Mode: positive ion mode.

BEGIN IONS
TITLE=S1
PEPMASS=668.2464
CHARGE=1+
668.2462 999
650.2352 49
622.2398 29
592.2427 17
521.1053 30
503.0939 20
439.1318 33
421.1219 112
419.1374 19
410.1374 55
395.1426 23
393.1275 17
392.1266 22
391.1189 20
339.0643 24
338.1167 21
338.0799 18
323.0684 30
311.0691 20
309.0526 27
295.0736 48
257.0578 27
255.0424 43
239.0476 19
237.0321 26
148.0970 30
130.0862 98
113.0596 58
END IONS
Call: Formula only (level 4): C31H34FN7O9, [M+H]+. RT 3.2 min.
Peaks: 113.0596 C6H9O2+ | 130.0862 C6H12NO2+ | 148.0970 C6H14NO3+ | 295.0736 C14H8FN6O+ | 392.1266 C19H15FN7O2+ | 503.0939 C20H16FN6O9+ (loss of C11H19N) | 521.1053 C23H17N6O9+ (loss of C8H18FN) | 622.2398 C30H33FN7O7+ (loss of CH2O2) | 650.2352 C31H33FN7O8+ (loss of H2O) | 668.2462 C31H35FN7O9+ (precursor)

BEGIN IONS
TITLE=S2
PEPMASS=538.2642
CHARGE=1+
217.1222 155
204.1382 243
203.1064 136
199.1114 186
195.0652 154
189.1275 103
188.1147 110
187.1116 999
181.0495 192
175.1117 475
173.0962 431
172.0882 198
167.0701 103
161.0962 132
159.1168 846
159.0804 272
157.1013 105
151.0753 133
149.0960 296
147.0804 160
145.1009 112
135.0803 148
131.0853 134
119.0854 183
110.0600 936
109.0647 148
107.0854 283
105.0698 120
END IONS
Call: Composition C27H40NO10+; not identified further. RT 3.2 min.
Peaks: 105.0698 C8H9+ | 107.0854 C8H11+ | 109.0647 C7H9O+ | 110.0600 C6H8NO+ | 119.0854 C9H11+ | 131.0853 C10H11+ | 135.0803 C9H11O+ | 145.1009 C11H13+ | 147.0804 C10H11O+ | 149.0960 C10H13O+ | 151.0753 C9H11O2+ | 157.1013 C12H13+ | 159.0804 C11H11O+ | 159.1168 C12H15+ | 161.0962 C11H13O+ | 167.0701 C9H11O3+ | 172.0882 C12H12O+• | 173.0962 C12H13O+ | 175.1117 C12H15O+ | 181.0495 C9H9O4+ | 187.1116 C13H15O+ | 189.1275 C13H17O+ | 195.0652 C10H11O4+ | 199.1114 C14H15O+ | 203.1064 C13H15O2+ | 204.1382 C13H18NO+ | 217.1222 C14H17O2+

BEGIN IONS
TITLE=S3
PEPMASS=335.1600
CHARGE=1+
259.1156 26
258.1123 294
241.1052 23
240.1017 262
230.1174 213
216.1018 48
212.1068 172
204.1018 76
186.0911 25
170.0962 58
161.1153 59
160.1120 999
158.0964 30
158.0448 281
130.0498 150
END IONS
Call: Composition C17H23N2O5+; not identified further. RT 3.2 min.
Peaks: 130.0498 C5H8NO3+ | 158.0448 C6H8NO4+ (loss of C11H15NO) | 160.1120 C11H14N+ (loss of C6H9NO5) | 170.0962 C12H12N+ (loss of C5H11NO5) | 204.1018 C12H14NO2+ (loss of C5H9NO3) | 212.1068 C14H14NO+ (loss of C3H9NO4) | 216.1018 C13H14NO2+ (loss of C4H9NO3) | 230.1174 C14H16NO2+ (loss of C3H7NO3) | 240.1017 C15H14NO2+ (loss of C2H9NO3) | 258.1123 C15H16NO3+ (loss of C2H7NO2)

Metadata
Organism: Streptomyces sp.
Mass spectrometer: Q Exactive
Run details: material: culture extract; time: 14 days; medium: ISP-2 agar; method: C18 reversed phase, positive mode DDA, Q Exactive; extract: methanol
Dataset: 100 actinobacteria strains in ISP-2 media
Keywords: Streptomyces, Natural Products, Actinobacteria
